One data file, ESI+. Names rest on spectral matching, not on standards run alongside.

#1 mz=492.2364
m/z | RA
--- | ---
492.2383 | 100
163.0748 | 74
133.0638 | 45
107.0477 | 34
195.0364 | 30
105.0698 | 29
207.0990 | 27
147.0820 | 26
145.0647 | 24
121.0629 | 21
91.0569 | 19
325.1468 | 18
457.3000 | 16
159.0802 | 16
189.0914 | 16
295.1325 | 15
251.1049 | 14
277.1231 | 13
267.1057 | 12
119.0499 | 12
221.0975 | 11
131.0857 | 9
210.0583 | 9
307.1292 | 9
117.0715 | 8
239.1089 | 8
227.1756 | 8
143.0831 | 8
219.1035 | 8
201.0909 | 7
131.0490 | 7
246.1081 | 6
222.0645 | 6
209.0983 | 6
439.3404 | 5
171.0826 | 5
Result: The ion is C29H34NO6+. RT 435 s.
Assigned peaks: 492.2383 = C29H34NO6+ precursor | 295.1325 = C19H19O3+ | 277.1231 = C19H17O2+ | 251.1049 = C17H15O2+ | 239.1089 = C16H15O2+ | 221.0975 = C16H13O+ | 201.0909 = C13H13O2+ | 189.0914 = C12H13O2+ | 163.0748 = C10H11O2+ | 159.0802 = C11H11O+ | 147.0820 = C10H11O+ | 145.0647 = C10H9O+ | 133.0638 = C9H9O+ | 131.0857 = C10H11+ | 131.0490 = C9H7O+ | 119.0499 = C8H7O+ | 107.0477 = C7H7O+ | 105.0698 = C8H9+

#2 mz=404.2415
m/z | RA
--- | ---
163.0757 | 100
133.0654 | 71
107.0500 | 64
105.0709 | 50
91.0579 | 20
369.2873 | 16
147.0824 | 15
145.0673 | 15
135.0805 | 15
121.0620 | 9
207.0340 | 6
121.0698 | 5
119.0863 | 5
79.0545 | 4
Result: The ion is C23H34NO5+. RT 425 s.
Assigned peaks: 163.0757 = C10H11O2+ | 135.0805 = C9H11O+ | 133.0654 = C9H9O+ | 119.0863 = C9H11+ | 107.0500 = C7H7O+ | 105.0709 = C8H9+

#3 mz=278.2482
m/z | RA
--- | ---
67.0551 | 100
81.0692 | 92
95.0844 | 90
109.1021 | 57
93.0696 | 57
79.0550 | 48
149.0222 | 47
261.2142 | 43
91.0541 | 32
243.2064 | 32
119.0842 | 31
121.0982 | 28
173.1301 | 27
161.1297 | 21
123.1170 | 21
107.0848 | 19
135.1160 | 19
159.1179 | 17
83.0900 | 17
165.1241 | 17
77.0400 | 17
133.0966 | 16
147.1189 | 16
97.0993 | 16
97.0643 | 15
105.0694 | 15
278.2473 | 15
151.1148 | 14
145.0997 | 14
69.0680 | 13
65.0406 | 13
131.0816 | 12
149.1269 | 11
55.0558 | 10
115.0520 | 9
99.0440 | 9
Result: The ion is C18H32NO+. RT 425 s.
Assigned peaks: 278.2473 = C18H32NO+ precursor | 145.0997 = C11H13+ | 135.1160 = C10H15+ | 123.1170 = C9H15+ | 119.0842 = C9H11+ | 109.1021 = C8H13+ | 107.0848 = C8H11+ | 105.0694 = C8H9+ | 97.0643 = C6H9O+ | 95.0844 = C7H11+ | 93.0696 = C7H9+ | 91.0541 = C7H7+ | 81.0692 = C6H9+ | 79.0550 = C6H7+ | 77.0400 = C6H5+ | 67.0551 = C5H7+

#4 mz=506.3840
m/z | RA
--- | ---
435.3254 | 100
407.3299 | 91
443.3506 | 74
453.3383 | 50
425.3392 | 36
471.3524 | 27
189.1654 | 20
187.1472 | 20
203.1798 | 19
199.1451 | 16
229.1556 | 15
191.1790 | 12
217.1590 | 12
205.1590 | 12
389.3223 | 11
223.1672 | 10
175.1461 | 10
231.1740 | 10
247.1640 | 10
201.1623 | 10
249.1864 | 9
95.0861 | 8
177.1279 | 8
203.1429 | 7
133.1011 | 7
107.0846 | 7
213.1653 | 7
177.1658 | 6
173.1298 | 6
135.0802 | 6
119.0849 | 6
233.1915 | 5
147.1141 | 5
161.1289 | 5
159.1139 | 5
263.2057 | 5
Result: Ion C30H52NO5+, likely [M+NH4]+ of C30H48O5; structure open. RT 428 s.
Assigned peaks: 453.3383 = C30H45O3+ | 443.3506 = C29H47O3+ | 435.3254 = C30H43O2+ | 425.3392 = C29H45O2+ | 407.3299 = C29H43O+ | 389.3223 = C29H41+ | 249.1864 = C16H25O2+ | 233.1915 = C16H25O+ | 231.1740 = C16H23O+ | 223.1672 = C14H23O2+ | 217.1590 = C15H21O+ | 213.1653 = C16H21+ | 205.1590 = C14H21O+ | 203.1798 = C15H23+ | 203.1429 = C14H19O+ | 201.1623 = C15H21+ | 191.1790 = C14H23+ | 189.1654 = C14H21+ | 187.1472 = C14H19+ | 177.1279 = C12H17O+ | 135.0802 = C9H11O+ | 133.1011 = C10H13+ | 119.0849 = C9H11+ | 107.0846 = C8H11+ | 95.0861 = C7H11+

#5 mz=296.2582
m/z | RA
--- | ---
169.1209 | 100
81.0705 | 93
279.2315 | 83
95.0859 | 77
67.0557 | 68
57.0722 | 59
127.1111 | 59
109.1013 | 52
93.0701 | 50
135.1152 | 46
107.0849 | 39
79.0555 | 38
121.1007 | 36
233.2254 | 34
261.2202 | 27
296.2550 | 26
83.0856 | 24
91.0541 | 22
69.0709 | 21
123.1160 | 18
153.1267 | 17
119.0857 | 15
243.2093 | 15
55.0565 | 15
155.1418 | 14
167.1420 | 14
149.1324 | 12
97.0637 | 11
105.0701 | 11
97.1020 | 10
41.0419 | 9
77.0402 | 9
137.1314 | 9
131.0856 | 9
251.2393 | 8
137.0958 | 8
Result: The ion is C18H34NO2+. RT 436 s.
Assigned peaks: 296.2550 = C18H34NO2+ precursor | 279.2315 = C18H31O2+ | 261.2202 = C18H29O+ | 251.2393 = C17H31O+ | 243.2093 = C18H27+ | 233.2254 = C17H29+ | 169.1209 = C10H17O2+ | 167.1420 = C11H19O+ | 155.1418 = C10H19O+ | 153.1267 = C10H17O+ | 149.1324 = C11H17+ | 137.1314 = C10H17+ | 137.0958 = C9H13O+ | 131.0856 = C10H11+ | 127.1111 = C8H15O+ | 123.1160 = C9H15+ | 121.1007 = C9H13+ | 119.0857 = C9H11+ | 109.1013 = C8H13+ | 107.0849 = C8H11+ | 105.0701 = C8H9+ | 97.1020 = C7H13+ | 97.0637 = C6H9O+ | 95.0859 = C7H11+ | 93.0701 = C7H9+ | 91.0541 = C7H7+ | 83.0856 = C6H11+ | 81.0705 = C6H9+ | 79.0555 = C6H7+ | 69.0709 = C5H9+ | 67.0557 = C5H7+

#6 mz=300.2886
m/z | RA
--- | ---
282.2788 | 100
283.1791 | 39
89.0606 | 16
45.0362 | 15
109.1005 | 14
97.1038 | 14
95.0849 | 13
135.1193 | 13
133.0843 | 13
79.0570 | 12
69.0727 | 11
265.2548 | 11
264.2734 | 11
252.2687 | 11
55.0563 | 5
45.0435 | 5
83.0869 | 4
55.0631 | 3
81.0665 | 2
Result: The ion is C18H38NO2+. RT 431 s.
Assigned peaks: 282.2788 = C18H36NO+ | 265.2548 = C18H33O+ | 252.2687 = C17H34N+ | 109.1005 = C8H13+ | 95.0849 = C7H11+ | 83.0869 = C6H11+

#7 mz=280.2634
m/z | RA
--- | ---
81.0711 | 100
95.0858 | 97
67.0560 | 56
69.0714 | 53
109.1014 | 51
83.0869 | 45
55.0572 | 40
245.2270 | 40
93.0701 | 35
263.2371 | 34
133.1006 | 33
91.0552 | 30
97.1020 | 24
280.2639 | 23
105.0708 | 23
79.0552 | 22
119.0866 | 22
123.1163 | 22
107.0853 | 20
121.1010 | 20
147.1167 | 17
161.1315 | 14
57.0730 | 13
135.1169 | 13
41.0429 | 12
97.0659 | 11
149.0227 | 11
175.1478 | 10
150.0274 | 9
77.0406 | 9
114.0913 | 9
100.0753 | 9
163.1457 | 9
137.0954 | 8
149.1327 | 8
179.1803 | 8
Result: The ion is C18H34NO+. Class: Fatty Acyls. RT 436 s.
Assigned peaks: 280.2639 = C18H34NO+ precursor | 263.2371 = C18H31O+ | 245.2270 = C18H29+ | 179.1803 = C13H23+ | 149.1327 = C11H17+ | 147.1167 = C11H15+ | 137.0954 = C9H13O+ | 135.1169 = C10H15+ | 133.1006 = C10H13+ | 123.1163 = C9H15+ | 121.1010 = C9H13+ | 119.0866 = C9H11+ | 114.0913 = C6H12NO+ | 109.1014 = C8H13+ | 107.0853 = C8H11+ | 105.0708 = C8H9+ | 100.0753 = C5H10NO+ | 97.1020 = C7H13+ | 97.0659 = C6H9O+ | 95.0858 = C7H11+ | 93.0701 = C7H9+ | 91.0552 = C7H7+ | 83.0869 = C6H11+ | 81.0711 = C6H9+ | 79.0552 = C6H7+ | 69.0714 = C5H9+

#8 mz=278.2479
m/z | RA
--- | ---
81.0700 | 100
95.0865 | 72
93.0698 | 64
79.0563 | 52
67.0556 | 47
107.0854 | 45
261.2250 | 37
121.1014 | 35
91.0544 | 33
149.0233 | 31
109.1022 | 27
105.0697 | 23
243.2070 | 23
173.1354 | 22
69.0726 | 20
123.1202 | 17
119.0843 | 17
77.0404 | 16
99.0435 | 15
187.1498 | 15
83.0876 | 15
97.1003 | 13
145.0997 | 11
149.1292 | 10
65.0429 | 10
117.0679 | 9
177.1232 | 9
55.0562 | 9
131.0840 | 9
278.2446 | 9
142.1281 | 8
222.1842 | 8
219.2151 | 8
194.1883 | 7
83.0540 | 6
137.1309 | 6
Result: The ion is C18H32NO+. RT 433 s.
Assigned peaks: 222.1842 = C14H24NO+ | 145.0997 = C11H13+ | 131.0840 = C10H11+ | 121.1014 = C9H13+ | 119.0843 = C9H11+ | 109.1022 = C8H13+ | 107.0854 = C8H11+ | 105.0697 = C8H9+ | 97.1003 = C7H13+ | 95.0865 = C7H11+ | 93.0698 = C7H9+ | 91.0544 = C7H7+ | 81.0700 = C6H9+ | 67.0556 = C5H7+

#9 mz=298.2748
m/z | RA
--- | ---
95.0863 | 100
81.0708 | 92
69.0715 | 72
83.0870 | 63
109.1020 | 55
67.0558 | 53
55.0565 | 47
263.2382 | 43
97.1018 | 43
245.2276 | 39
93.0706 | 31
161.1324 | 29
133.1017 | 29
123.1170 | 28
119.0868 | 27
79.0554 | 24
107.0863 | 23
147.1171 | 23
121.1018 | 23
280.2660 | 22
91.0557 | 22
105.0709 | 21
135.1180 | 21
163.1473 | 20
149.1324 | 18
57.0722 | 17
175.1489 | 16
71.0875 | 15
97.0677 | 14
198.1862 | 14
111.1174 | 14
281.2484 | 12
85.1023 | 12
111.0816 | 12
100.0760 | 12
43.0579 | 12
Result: The ion is C18H36NO2+. RT 442 s.
Assigned peaks: 281.2484 = C18H33O2+ | 280.2660 = C18H34NO+ | 263.2382 = C18H31O+ | 245.2276 = C18H29+ | 198.1862 = C12H24NO+ | 163.1473 = C12H19+ | 161.1324 = C12H17+ | 149.1324 = C11H17+ | 147.1171 = C11H15+ | 135.1180 = C10H15+ | 133.1017 = C10H13+ | 123.1170 = C9H15+ | 121.1018 = C9H13+ | 119.0868 = C9H11+ | 111.1174 = C8H15+ | 111.0816 = C7H11O+ | 109.1020 = C8H13+ | 107.0863 = C8H11+ | 105.0709 = C8H9+ | 100.0760 = C5H10NO+ | 97.1018 = C7H13+ | 95.0863 = C7H11+ | 93.0706 = C7H9+ | 91.0557 = C7H7+ | 85.1023 = C6H13+ | 83.0870 = C6H11+ | 81.0708 = C6H9+ | 79.0554 = C6H7+

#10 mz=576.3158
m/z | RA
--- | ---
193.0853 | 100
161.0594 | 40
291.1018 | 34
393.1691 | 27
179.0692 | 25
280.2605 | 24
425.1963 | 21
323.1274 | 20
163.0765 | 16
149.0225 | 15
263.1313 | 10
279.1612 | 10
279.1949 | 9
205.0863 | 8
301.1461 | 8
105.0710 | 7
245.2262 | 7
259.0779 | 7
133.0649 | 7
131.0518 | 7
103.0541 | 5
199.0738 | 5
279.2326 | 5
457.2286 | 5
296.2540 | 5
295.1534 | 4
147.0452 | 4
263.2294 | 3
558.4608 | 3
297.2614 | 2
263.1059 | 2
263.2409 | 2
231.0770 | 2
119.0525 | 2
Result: Ion C31H46NO9+, likely [M+NH4]+ of C31H42O9; structure open. RT 425 s.
Assigned peaks: 291.1018 = C19H15O3+ | 279.2326 = C18H31O2+ | 279.1949 = C17H27O3+ | 279.1612 = C16H23O4+ | 259.0779 = C18H11O2+ | 245.2262 = C18H29+ | 205.0863 = C12H13O3+ | 199.0738 = C13H11O2+ | 193.0853 = C11H13O3+ | 179.0692 = C10H11O3+ | 163.0765 = C10H11O2+ | 161.0594 = C10H9O2+ | 149.0225 = C8H5O3+ | 133.0649 = C9H9O+ | 105.0710 = C8H9+ | 103.0541 = C8H7+
Chance of each structure for C31H42O9 [M+NH4]+: COc1cc(C(OC)C(COC(=O)CC(C)C)Oc2ccc(C=CCOC(=O)CC(C)C)cc2OC)ccc1O 0.13 | none of these 0.87

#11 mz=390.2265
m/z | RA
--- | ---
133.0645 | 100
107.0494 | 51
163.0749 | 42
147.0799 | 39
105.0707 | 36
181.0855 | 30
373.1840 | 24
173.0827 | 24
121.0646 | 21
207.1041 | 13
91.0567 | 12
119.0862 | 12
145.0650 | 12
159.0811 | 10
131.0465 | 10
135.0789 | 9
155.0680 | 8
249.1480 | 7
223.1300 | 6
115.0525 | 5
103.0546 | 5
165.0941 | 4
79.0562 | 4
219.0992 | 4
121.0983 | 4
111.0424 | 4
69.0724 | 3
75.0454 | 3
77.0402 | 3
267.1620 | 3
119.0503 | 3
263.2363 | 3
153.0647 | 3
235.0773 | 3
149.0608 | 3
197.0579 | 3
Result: The ion is C22H32NO5+. RT 434 s.
Assigned peaks: 249.1480 = C15H21O3+ | 181.0855 = C10H13O3+ | 163.0749 = C10H11O2+ | 159.0811 = C11H11O+ | 147.0799 = C10H11O+ | 145.0650 = C10H9O+ | 133.0645 = C9H9O+ | 121.0646 = C8H9O+ | 119.0862 = C9H11+ | 107.0494 = C7H7O+ | 105.0707 = C8H9+ | 103.0546 = C8H7+

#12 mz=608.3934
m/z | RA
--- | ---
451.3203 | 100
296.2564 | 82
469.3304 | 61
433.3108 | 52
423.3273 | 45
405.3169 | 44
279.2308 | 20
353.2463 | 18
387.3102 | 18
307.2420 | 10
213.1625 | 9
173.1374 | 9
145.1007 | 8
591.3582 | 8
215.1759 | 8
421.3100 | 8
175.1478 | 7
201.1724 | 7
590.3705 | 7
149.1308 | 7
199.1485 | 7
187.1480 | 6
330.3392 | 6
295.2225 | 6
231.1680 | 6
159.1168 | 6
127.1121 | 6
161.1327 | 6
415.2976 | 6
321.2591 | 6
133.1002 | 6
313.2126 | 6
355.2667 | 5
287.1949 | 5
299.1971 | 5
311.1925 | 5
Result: The ion is C37H54NO6+. RT 434 s.
Assigned peaks: 469.3304 = C30H45O4+ | 451.3203 = C30H43O3+ | 433.3108 = C30H41O2+ | 423.3273 = C29H43O2+ | 421.3100 = C29H41O2+ | 415.2976 = C30H39O+ | 405.3169 = C29H41O+ | 387.3102 = C22H43O5+ | 353.2463 = C24H33O2+ | 330.3392 = C20H44NO2+ | 321.2591 = C24H33+ | 307.2420 = C23H31+ | 296.2564 = C18H34NO2+ | 279.2308 = C18H31O2+ | 213.1625 = C16H21+ | 199.1485 = C15H19+ | 187.1480 = C14H19+ | 175.1478 = C13H19+ | 161.1327 = C12H17+ | 159.1168 = C12H15+ | 145.1007 = C11H13+ | 133.1002 = C10H13+ | 127.1121 = C8H15O+

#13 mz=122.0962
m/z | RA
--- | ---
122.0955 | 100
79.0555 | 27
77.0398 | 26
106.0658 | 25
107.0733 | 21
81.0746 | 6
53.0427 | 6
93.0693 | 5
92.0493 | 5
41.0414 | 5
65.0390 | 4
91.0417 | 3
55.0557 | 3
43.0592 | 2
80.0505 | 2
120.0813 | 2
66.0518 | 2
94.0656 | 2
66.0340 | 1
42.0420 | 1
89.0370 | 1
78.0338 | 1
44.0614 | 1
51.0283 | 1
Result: Ion C8H12N+, likely [M+H]+ of C8H11N; structure open. RT 435 s.
Assigned peaks: 122.0955 = C8H12N+ precursor | 106.0658 = C7H8N+ | 94.0656 = C6H8N+ | 93.0693 = C7H9+ | 92.0493 = C6H6N+ | 80.0505 = C5H6N+ | 79.0555 = C6H7+ | 77.0398 = C6H5+ | 66.0340 = C4H4N+ | 65.0390 = C5H5+ | 55.0557 = C4H7+
Chance of each structure for C8H11N [M+H]+: 2,4,6-Trimethylpyridine, Cc1cc(C)nc(C)c1 0.10 | 3,5-Xylidine, Cc1cc(C)cc(N)c1 0.04 | 2,3-Xylidine, Cc1cccc(N)c1C 0.03 | 2,4-Dimethylaniline, Cc1ccc(N)c(C)c1 0.03 | none of these 0.80

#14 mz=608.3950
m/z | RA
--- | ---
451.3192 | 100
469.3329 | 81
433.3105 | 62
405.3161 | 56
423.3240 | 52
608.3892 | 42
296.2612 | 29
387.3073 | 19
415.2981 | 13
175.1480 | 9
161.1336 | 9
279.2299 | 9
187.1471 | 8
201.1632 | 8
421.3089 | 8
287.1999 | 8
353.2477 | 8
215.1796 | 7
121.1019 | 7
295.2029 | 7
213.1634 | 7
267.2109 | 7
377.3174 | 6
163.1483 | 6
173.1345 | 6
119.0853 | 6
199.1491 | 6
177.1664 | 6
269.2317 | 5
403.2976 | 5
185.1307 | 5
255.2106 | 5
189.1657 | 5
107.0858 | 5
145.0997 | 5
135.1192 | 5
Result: The ion is C37H54NO6+. RT 439 s.
Assigned peaks: 608.3892 = C37H54NO6+ precursor | 469.3329 = C30H45O4+ | 451.3192 = C30H43O3+ | 433.3105 = C30H41O2+ | 423.3240 = C29H43O2+ | 421.3089 = C29H41O2+ | 415.2981 = C30H39O+ | 405.3161 = C29H41O+ | 403.2976 = C29H39O+ | 377.3174 = C28H41+ | 353.2477 = C24H33O2+ | 296.2612 = C18H34NO2+ | 287.1999 = C19H27O2+ | 279.2299 = C18H31O2+ | 267.2109 = C20H27+ | 255.2106 = C19H27+ | 215.1796 = C16H23+ | 213.1634 = C16H21+ | 201.1632 = C15H21+ | 199.1491 = C15H19+ | 187.1471 = C14H19+ | 175.1480 = C13H19+ | 163.1483 = C12H19+ | 161.1336 = C12H17+ | 145.0997 = C11H13+ | 121.1019 = C9H13+ | 119.0853 = C9H11+ | 107.0858 = C8H11+

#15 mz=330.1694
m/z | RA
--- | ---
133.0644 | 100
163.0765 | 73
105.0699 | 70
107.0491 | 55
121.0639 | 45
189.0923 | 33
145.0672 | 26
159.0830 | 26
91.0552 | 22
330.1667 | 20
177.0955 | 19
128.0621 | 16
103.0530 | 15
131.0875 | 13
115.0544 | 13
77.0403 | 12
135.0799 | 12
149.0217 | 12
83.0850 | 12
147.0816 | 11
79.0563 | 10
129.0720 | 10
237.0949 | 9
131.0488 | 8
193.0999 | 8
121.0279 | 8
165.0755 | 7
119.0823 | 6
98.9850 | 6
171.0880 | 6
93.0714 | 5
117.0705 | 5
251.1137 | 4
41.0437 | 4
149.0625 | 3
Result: C19H20O4, [M+NH4]+: 2,2`-{Methylenebis[(4,1-phenylene)oxymethylene]}bis(oxirane) or an isomer (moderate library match). c1cc(OCC2CO2)ccc1Cc1ccc(OCC2CO2)cc1. RT 425 s.
Assigned peaks: 330.1667 = C19H24NO4+ precursor | 189.0923 = C12H13O2+ | 163.0765 = C10H11O2+ | 147.0816 = C10H11O+ | 133.0644 = C9H9O+ | 121.0639 = C8H9O+ | 117.0705 = C9H9+ | 115.0544 = C9H7+ | 107.0491 = C7H7O+ | 103.0530 = C8H7+ | 93.0714 = C7H9+ | 91.0552 = C7H7+

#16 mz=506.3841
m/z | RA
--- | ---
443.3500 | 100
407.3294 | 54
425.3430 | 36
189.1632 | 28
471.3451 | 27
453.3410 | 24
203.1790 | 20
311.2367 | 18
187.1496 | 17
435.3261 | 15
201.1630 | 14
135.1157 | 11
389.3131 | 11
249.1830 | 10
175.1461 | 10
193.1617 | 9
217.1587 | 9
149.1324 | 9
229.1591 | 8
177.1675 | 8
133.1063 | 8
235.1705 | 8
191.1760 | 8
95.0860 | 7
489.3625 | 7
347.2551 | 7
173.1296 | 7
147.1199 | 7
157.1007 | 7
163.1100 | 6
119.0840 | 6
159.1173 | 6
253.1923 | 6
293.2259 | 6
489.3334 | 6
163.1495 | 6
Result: The ion is C30H52NO5+. RT 440 s.
Assigned peaks: 471.3451 = C30H47O4+ | 443.3500 = C29H47O3+ | 435.3261 = C30H43O2+ | 425.3430 = C29H45O2+ | 407.3294 = C29H43O+ | 347.2551 = C22H35O3+ | 249.1830 = C16H25O2+ | 235.1705 = C15H23O2+ | 229.1591 = C16H21O+ | 217.1587 = C15H21O+ | 203.1790 = C15H23+ | 201.1630 = C15H21+ | 189.1632 = C14H21+ | 187.1496 = C14H19+ | 163.1495 = C12H19+ | 159.1173 = C12H15+ | 157.1007 = C12H13+ | 149.1324 = C11H17+ | 135.1157 = C10H15+ | 95.0860 = C7H11+

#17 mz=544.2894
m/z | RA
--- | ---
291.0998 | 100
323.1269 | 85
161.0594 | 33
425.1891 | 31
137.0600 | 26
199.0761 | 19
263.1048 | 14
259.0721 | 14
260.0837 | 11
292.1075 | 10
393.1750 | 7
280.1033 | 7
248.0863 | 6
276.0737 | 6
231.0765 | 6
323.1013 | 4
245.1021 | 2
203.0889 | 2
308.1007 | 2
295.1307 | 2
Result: Ion C30H42NO8+, likely [M+NH4]+ of C30H38O8; structure open. Class: 2-arylbenzofuran flavonoids. RT 421 s.
Assigned peaks: 323.1269 = C20H19O4+ | 291.0998 = C19H15O3+ | 280.1033 = C10H18NO8+ | 276.0737 = C10H14NO8+ | 263.1048 = C18H15O2+ | 199.0761 = C13H11O2+ | 161.0594 = C10H9O2+ | 137.0600 = C8H9O2+
Chance of each structure for C30H38O8 [M+NH4]+: COc1cc(C2Oc3c(OC)cc(C=CCOC(=O)CC(C)C)cc3C2COC(=O)CC(C)C)ccc1O 0.49 | none of these 0.51

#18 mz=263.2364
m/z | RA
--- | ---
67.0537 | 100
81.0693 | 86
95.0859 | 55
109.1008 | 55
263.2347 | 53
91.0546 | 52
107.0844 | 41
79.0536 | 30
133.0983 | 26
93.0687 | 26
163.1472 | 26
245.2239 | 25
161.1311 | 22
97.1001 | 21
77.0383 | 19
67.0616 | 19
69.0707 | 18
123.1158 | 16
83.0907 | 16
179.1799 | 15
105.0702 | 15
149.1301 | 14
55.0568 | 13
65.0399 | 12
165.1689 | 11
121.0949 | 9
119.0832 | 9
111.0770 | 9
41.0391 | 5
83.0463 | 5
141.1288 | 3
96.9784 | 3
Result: The ion is C18H31O+. Class: Fatty Acyls. RT 418 s.
Assigned peaks: 263.2347 = C18H31O+ precursor | 179.1799 = C13H23+ | 163.1472 = C12H19+ | 161.1311 = C12H17+ | 123.1158 = C9H15+ | 109.1008 = C8H13+ | 107.0844 = C8H11+ | 105.0702 = C8H9+ | 97.1001 = C7H13+ | 95.0859 = C7H11+ | 93.0687 = C7H9+ | 91.0546 = C7H7+ | 81.0693 = C6H9+ | 79.0536 = C6H7+ | 77.0383 = C6H5+ | 69.0707 = C5H9+ | 67.0537 = C5H7+ | 65.0399 = C5H5+ | 41.0391 = C3H5+

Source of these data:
Source given for the study: unidentified soil organisms
Mass spectrometer: TripleTOF 5600
Sample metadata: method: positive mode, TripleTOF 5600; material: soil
Data set: Nitrogen deposition soil samples
